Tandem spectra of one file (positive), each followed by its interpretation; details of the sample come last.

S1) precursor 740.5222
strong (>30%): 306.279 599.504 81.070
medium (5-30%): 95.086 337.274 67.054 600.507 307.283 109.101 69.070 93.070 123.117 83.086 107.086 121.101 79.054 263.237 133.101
Fragments are those of a phosphatidylethanolamine. Mass fits PE 36:4, C41H74NO8P, as [M+H]+. Eluted at 7.6 min.
Peak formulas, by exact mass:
67.054 C5H7+
69.070 C5H9+
79.054 C6H7+
81.070 C6H9+
83.086 C6H11+
93.070 C7H9+
95.086 C7H11+
107.086 C8H11+
109.101 C8H13+
121.101 C9H13+
123.117 C9H15+
133.101 C10H13+
263.237 C18H31O+
306.279 C20H36NO+
337.274 C21H37O3+
599.504 C39H67O4+

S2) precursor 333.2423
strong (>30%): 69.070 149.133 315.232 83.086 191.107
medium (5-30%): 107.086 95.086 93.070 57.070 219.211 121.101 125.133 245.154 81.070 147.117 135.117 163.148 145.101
The ion is C21H33O3+. Estimated probability 1.00. Eluted at 7.6 min.
Chance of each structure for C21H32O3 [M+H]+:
Demethylincisterol A3, CC(C)C(C)C=CC(C)C1CCC2C3=CC(=O)OC3(O)CCC21C (0.32)
Fusariumin C, CCC(C)C(C)C=CC(C)C1CCC2=C(C(=O)O)C(=O)CCC21C (0.05)
none of these (0.63)
Peak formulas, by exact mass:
57.070 C4H9+
69.070 C5H9+
81.070 C6H9+
83.086 C6H11+
93.070 C7H9+
95.086 C7H11+
107.086 C8H11+
121.101 C9H13+
125.133 C9H17+
135.117 C10H15+
145.101 C11H13+
147.117 C11H15+
149.133 C11H17+
163.148 C12H19+
191.107 C12H15O2+
219.211 C16H27+
245.154 C16H21O2+
315.232 C21H31O2+

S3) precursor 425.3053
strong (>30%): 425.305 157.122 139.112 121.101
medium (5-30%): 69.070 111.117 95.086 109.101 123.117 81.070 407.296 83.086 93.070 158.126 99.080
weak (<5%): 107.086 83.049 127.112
The ion is C28H41O3+. Estimated probability 1.00. Eluted at 7.6 min.
Peak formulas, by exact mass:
69.070 C5H9+
81.070 C6H9+
83.049 C5H7O+
83.086 C6H11+
93.070 C7H9+
95.086 C7H11+
99.080 C6H11O+
107.086 C8H11+
109.101 C8H13+
111.117 C8H15+
121.101 C9H13+
123.117 C9H15+
127.112 C8H15O+
139.112 C9H15O+
157.122 C9H17O2+
425.305 C28H41O3+ (precursor)

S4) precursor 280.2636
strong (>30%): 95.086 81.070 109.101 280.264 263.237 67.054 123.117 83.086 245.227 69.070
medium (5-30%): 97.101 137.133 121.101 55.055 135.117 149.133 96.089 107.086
The ion is C18H34NO+. Likely class: Fatty Acyls. Estimated probability 1.00. Eluted at 7.6 min.
Peak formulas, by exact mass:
55.055 C4H7+
67.054 C5H7+
69.070 C5H9+
81.070 C6H9+
83.086 C6H11+
95.086 C7H11+
97.101 C7H13+
107.086 C8H11+
109.101 C8H13+
121.101 C9H13+
123.117 C9H15+
135.117 C10H15+
137.133 C10H17+
149.133 C11H17+
245.227 C18H29+
263.237 C18H31O+
280.264 C18H34NO+ (precursor)

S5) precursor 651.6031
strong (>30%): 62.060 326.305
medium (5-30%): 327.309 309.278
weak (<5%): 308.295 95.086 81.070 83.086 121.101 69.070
The ion is C40H79N2O4+. Likely class: Organonitrogen compounds. Estimated probability 1.00. Eluted at 7.6 min.
Peak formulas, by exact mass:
62.060 C2H8NO+
308.295 C20H38NO+
309.278 C20H37O2+
326.305 C20H40NO2+

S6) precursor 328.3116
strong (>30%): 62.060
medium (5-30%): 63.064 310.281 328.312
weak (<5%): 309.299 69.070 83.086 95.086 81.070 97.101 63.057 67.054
Unassigned. Eluted at 7.7 min.

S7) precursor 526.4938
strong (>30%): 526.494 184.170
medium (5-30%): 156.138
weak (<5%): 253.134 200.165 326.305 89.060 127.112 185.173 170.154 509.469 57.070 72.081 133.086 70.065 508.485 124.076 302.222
Best formula C31H63N3O3 as [M+H]+; not identified further. Eluted at 7.7 min.
Peak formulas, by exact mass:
127.112 C8H15O+
156.138 C9H18NO+
184.170 C11H22NO+
200.165 C11H22NO2+
326.305 C20H40NO2+
526.494 C31H64N3O3+ (precursor)

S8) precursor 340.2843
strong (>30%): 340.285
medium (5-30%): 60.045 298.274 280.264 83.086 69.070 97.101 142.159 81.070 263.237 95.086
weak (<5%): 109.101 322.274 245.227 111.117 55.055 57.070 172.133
Likely formula C20H37NO3 ([M+H]+, ion C20H38NO3+). Likely class: Fatty Acyls. Estimated probability 0.80. Eluted at 7.7 min.
Peak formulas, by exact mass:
55.055 C4H7+
57.070 C4H9+
60.045 C2H6NO+
69.070 C5H9+
81.070 C6H9+
83.086 C6H11+
95.086 C7H11+
97.101 C7H13+
109.101 C8H13+
111.117 C8H15+
142.159 C9H20N+
172.133 C9H18NO2+
245.227 C18H29+
263.237 C18H31O+
280.264 C18H34NO+
298.274 C18H36NO2+
322.274 C20H36NO2+
340.285 C20H38NO3+ (precursor)

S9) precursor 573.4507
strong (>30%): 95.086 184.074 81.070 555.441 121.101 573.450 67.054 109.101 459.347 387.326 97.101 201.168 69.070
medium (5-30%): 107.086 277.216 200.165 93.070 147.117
Level 4: C36H61O5+. Eluted at 7.7 min.
Peak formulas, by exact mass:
67.054 C5H7+
69.070 C5H9+
81.070 C6H9+
93.070 C7H9+
95.086 C7H11+
97.101 C7H13+
107.086 C8H11+
109.101 C8H13+
121.101 C9H13+
147.117 C11H15+
184.074 C9H12O4+•
277.216 C18H29O2+
387.326 C26H43O2+
459.347 C29H47O4+
555.441 C36H59O4+
573.450 C36H61O5+ (precursor)

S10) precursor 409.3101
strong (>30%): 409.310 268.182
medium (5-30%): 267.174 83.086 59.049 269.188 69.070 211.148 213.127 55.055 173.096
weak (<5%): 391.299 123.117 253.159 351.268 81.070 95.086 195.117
The ion is C28H41O2+. Likely class: Steroids and steroid derivatives. Estimated probability 0.97. Eluted at 7.7 min.
Peak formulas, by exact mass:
55.055 C4H7+
59.049 C3H7O+
69.070 C5H9+
81.070 C6H9+
83.086 C6H11+
95.086 C7H11+
123.117 C9H15+
173.096 C12H13O+
195.117 C15H15+
211.148 C16H19+
213.127 C15H17O+
253.159 C18H21O+
267.174 C19H23O+
268.182 C19H24O+•
351.268 C25H35O+
391.299 C28H39O+
409.310 C28H41O2+ (precursor)

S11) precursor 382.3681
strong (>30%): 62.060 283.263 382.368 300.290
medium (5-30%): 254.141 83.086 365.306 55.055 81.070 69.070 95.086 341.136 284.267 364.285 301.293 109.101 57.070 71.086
[M+H]+ of NAE 22:1, C24H47NO2 (rule-based lipid annotation). Eluted at 7.7 min.
Peak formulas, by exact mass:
55.055 C4H7+
57.070 C4H9+
62.060 C2H8NO+
69.070 C5H9+
71.086 C5H11+
81.070 C6H9+
83.086 C6H11+
95.086 C7H11+
109.101 C8H13+
283.263 C18H35O2+
300.290 C18H38NO2+
382.368 C24H48NO2+ (precursor)

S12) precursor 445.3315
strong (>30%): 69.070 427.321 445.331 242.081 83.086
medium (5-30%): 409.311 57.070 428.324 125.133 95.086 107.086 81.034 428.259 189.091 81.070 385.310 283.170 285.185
Likely formula C28H44O4 ([M+H]+, ion C28H45O4+). Estimated probability 0.91. Eluted at 7.7 min.
Chance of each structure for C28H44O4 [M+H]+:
3beta,5alpha,9alpha-trihydroxyergosta-7,22-dien-6-one, CC(C)C(C)C=CC(C)C1CCC2C3=CC(=O)C4(O)CC(O)CCC4(C)C3(O)CCC21C (0.33)
CC(C)C(C)C=CC(C)C1CCC2C3(CCC12C)CC(=O)C1(O)CC(O)CCC1(C)C3=O (0.08)
CC(C)C(C)C=CC(C)C1CCC2C1(C)CCC1C23OOC2(C=C3O)CC(O)CCC12C (0.07)
5,9-Epidioxy-3-hydroxyergost-7-en-6-one, CC(C)C(C)CCC(C)C1CCC2C3=CC(=O)C45CC(O)CCC4(C)C3(CCC21C)OO5 (0.03)
none of these (0.49)
Peak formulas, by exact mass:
57.070 C4H9+
69.070 C5H9+
81.034 C5H5O+
81.070 C6H9+
83.086 C6H11+
95.086 C7H11+
107.086 C8H11+
125.133 C9H17+
189.091 C12H13O2+
285.185 C19H25O2+
385.310 C26H41O2+
409.311 C28H41O2+
427.321 C28H43O3+
445.331 C28H45O4+ (precursor)

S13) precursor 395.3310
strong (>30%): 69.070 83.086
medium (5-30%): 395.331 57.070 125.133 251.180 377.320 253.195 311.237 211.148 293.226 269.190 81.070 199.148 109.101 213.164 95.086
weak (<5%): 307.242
Likely formula C28H42O ([M+H]+, ion C28H43O+). Likely class: Steroids and steroid derivatives. Estimated probability 0.77. Eluted at 7.8 min.
Chance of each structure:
CC(C)C(C)C=CC(C)C1CC=C2C3=C(CCC21C)C1(C)CCC(O)CC1=CC3 as [M+H]+ (0.34)
Cerevisterol, CC(C)C(C)C=CC(C)C1CCC2C3=CC(O)C4(O)CC(O)CCC4(C)C3CCC21C as [M+H-2H2O]+ (0.14)
none of these (0.52)
Peak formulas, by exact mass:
57.070 C4H9+
69.070 C5H9+
81.070 C6H9+
83.086 C6H11+
95.086 C7H11+
109.101 C8H13+
125.133 C9H17+
199.148 C15H19+
211.148 C16H19+
213.164 C16H21+
251.180 C19H23+
253.195 C19H25+
269.190 C19H25O+
293.226 C22H29+
307.242 C23H31+
311.237 C22H31O+
377.320 C28H41+
395.331 C28H43O+ (precursor)

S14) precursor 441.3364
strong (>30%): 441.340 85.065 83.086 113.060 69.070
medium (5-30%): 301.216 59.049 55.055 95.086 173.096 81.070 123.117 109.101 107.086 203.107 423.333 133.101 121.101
Unassigned. Eluted at 7.8 min.

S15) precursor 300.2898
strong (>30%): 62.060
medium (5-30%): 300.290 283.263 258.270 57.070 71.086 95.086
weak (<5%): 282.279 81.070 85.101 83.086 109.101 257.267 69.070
Neutral formula C18H37NO2 ([M+H]+); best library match Palmitoylethanolamide, SMILES CCCCCCCCCCCCCCCC(=O)NCCO. Lipid shorthand: NAE 16:0. Chain, branch and double-bond positions are not determined. (Organic acids and derivatives > Carboximidic acids and derivatives). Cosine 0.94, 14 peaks. Co-elutes with S11, which gives this ion as a fragment: possibly formed in the source. Eluted at 7.8 min.
Peak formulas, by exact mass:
57.070 C4H9+
62.060 C2H8NO+
69.070 C5H9+
71.086 C5H11+
81.070 C6H9+
83.086 C6H11+
85.101 C6H13+
95.086 C7H11+
109.101 C8H13+
282.279 C18H36NO+
283.263 C18H35O2+
300.290 C18H38NO2+ (precursor)

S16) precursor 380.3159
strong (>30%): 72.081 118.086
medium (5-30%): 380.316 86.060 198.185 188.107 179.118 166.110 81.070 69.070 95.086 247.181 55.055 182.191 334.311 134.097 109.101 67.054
Likely formula C23H41NO3 ([M+H]+, ion C23H42NO3+). Likely class: Carboxylic acids and derivatives. Estimated probability 0.93. Eluted at 7.8 min.
Peak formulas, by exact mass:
55.055 C4H7+
67.054 C5H7+
69.070 C5H9+
72.081 C4H10N+
81.070 C6H9+
86.060 C4H8NO+
95.086 C7H11+
109.101 C8H13+
118.086 C5H12NO2+
134.097 C9H12N+
182.191 C12H24N+
188.107 C12H14NO+
198.185 C12H24NO+
334.311 C22H40NO+
380.316 C23H42NO3+ (precursor)

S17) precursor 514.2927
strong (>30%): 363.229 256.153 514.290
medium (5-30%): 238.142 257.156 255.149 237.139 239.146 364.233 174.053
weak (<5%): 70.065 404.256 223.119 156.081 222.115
Unassigned. Eluted at 7.9 min.

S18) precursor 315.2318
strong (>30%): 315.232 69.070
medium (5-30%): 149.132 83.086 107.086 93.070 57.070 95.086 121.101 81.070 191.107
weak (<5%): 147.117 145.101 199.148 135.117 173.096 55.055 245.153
The ion is C21H31O2+. Estimated probability 1.00. Eluted at 7.9 min.
Peak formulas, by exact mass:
55.055 C4H7+
57.070 C4H9+
69.070 C5H9+
81.070 C6H9+
83.086 C6H11+
93.070 C7H9+
95.086 C7H11+
107.086 C8H11+
121.101 C9H13+
135.117 C10H15+
145.101 C11H13+
147.117 C11H15+
149.132 C11H17+
173.096 C12H13O+
191.107 C12H15O2+
199.148 C15H19+
245.153 C16H21O2+
315.232 C21H31O2+ (precursor)

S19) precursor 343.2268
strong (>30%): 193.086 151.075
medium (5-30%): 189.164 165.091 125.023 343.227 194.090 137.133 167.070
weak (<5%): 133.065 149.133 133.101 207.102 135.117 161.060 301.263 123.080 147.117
The ion is C22H31O3+. Estimated probability 0.98. Eluted at 7.9 min.
Peak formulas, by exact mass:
125.023 C6H5O3+
133.065 C9H9O+
133.101 C10H13+
137.133 C10H17+
149.133 C11H17+
151.075 C9H11O2+
165.091 C10H13O2+
167.070 C9H11O3+
189.164 C14H21+
193.086 C11H13O3+
343.227 C22H31O3+ (precursor)

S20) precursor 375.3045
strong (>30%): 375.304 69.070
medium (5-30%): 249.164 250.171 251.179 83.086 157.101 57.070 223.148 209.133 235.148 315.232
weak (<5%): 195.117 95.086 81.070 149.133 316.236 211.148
The ion is C28H39+. Estimated probability 1.00. Eluted at 7.9 min.
Peak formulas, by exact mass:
57.070 C4H9+
69.070 C5H9+
81.070 C6H9+
83.086 C6H11+
95.086 C7H11+
149.133 C11H17+
157.101 C12H13+
195.117 C15H15+
209.133 C16H17+
211.148 C16H19+
223.148 C17H19+
235.148 C18H19+
249.164 C19H21+
250.171 C19H22+•
251.179 C19H23+
375.304 C28H39+ (precursor)

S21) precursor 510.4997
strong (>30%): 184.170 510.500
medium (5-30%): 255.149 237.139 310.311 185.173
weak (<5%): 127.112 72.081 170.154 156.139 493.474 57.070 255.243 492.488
Likely formula C31H63N3O2 ([M+H]+, ion C31H64N3O2+). Likely class: Fatty Acyls. Estimated probability 0.95. Eluted at 8.0 min.
Chance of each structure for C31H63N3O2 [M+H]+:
CCCCCCCCCCCCCCCC(=O)NCCCCNCCCNC(=O)CCCCCCC (in silico) (0.20)
none of these (0.80)
Peak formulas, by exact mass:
127.112 C8H15O+
184.170 C11H22NO+
310.311 C20H40NO+
510.500 C31H64N3O2+ (precursor)

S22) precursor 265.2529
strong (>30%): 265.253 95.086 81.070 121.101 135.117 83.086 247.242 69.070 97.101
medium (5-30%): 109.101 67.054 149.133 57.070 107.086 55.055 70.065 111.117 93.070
Formula only (level 4): ion C18H33O+; adduct uncertain. Eluted at 8.0 min.
Peak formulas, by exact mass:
55.055 C4H7+
57.070 C4H9+
67.054 C5H7+
69.070 C5H9+
81.070 C6H9+
83.086 C6H11+
93.070 C7H9+
95.086 C7H11+
97.101 C7H13+
107.086 C8H11+
109.101 C8H13+
111.117 C8H15+
121.101 C9H13+
135.117 C10H15+
149.133 C11H17+
247.242 C18H31+
265.253 C18H33O+ (precursor)

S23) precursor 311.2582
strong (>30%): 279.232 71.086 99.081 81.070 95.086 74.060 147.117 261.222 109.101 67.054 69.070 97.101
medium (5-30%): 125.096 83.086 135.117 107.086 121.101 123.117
The ion is C19H35O3+. Likely class: Fatty Acyls. Possibly formed in the source. Estimated probability 1.00. Eluted at 8.0 min.
Peak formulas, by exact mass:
67.054 C5H7+
69.070 C5H9+
71.086 C5H11+
81.070 C6H9+
83.086 C6H11+
95.086 C7H11+
97.101 C7H13+
99.081 C6H11O+
107.086 C8H11+
109.101 C8H13+
121.101 C9H13+
123.117 C9H15+
125.096 C8H13O+
135.117 C10H15+
147.117 C11H15+
261.222 C18H29O+
279.232 C18H31O2+

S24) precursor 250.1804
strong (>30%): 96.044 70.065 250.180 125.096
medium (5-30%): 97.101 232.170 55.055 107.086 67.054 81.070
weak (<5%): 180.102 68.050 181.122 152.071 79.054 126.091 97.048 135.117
The ion is C15H24NO2+. Likely class: Organooxygen compounds. Estimated probability 1.00. Eluted at 8.0 min.
Peak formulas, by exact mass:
55.055 C4H7+
67.054 C5H7+
68.050 C4H6N+
70.065 C4H8N+
81.070 C6H9+
96.044 C5H6NO+
97.101 C7H13+
107.086 C8H11+
125.096 C8H13O+
180.102 C10H14NO2+
181.122 C11H17O2+
232.170 C15H22NO+
250.180 C15H24NO2+ (precursor)

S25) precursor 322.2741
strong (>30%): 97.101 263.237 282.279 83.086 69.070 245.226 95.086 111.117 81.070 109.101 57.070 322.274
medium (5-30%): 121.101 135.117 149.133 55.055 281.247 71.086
The ion is C20H36NO2+. Estimated probability 0.97. Eluted at 8.0 min.
Peak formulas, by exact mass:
55.055 C4H7+
57.070 C4H9+
69.070 C5H9+
71.086 C5H11+
81.070 C6H9+
83.086 C6H11+
95.086 C7H11+
97.101 C7H13+
109.101 C8H13+
111.117 C8H15+
121.101 C9H13+
135.117 C10H15+
149.133 C11H17+
245.226 C18H29+
263.237 C18H31O+
281.247 C18H33O2+
322.274 C20H36NO2+ (precursor)

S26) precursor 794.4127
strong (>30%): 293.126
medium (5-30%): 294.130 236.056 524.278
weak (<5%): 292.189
Unknown. Eluted at 8.0 min.

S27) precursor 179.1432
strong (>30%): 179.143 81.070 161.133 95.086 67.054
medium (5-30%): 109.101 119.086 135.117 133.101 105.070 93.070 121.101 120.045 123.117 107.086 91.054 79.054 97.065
The ion is C12H19O+. Estimated probability 1.00. Eluted at 8.1 min.
Peak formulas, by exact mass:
67.054 C5H7+
79.054 C6H7+
81.070 C6H9+
91.054 C7H7+
93.070 C7H9+
95.086 C7H11+
97.065 C6H9O+
105.070 C8H9+
107.086 C8H11+
109.101 C8H13+
119.086 C9H11+
121.101 C9H13+
123.117 C9H15+
133.101 C10H13+
135.117 C10H15+
161.133 C12H17+
179.143 C12H19O+ (precursor)

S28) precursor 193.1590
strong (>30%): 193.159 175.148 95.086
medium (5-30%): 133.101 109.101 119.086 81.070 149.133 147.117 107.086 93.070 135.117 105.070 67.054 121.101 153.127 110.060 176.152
The ion is C13H21O+. Estimated probability 1.00. Eluted at 8.1 min.
Peak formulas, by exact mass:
67.054 C5H7+
81.070 C6H9+
93.070 C7H9+
95.086 C7H11+
105.070 C8H9+
107.086 C8H11+
109.101 C8H13+
119.086 C9H11+
121.101 C9H13+
133.101 C10H13+
135.117 C10H15+
147.117 C11H15+
149.133 C11H17+
153.127 C10H17O+
175.148 C13H19+
193.159 C13H21O+ (precursor)

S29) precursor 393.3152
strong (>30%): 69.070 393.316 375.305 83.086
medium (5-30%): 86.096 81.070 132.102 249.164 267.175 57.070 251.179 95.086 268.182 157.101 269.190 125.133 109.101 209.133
Level 4: C28H41O+. Eluted at 8.1 min.
Peak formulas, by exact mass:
57.070 C4H9+
69.070 C5H9+
81.070 C6H9+
83.086 C6H11+
95.086 C7H11+
109.101 C8H13+
125.133 C9H17+
157.101 C12H13+
209.133 C16H17+
249.164 C19H21+
251.179 C19H23+
267.175 C19H23O+
268.182 C19H24O+•
269.190 C19H25O+
375.305 C28H39+
393.316 C28H41O+ (precursor)

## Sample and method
Organism listed for the study: Alternaria
Acquired on: Q Exactive
This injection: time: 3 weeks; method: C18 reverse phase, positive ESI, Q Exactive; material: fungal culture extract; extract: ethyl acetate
Title: Chemical and Genetic Fungal Diversity
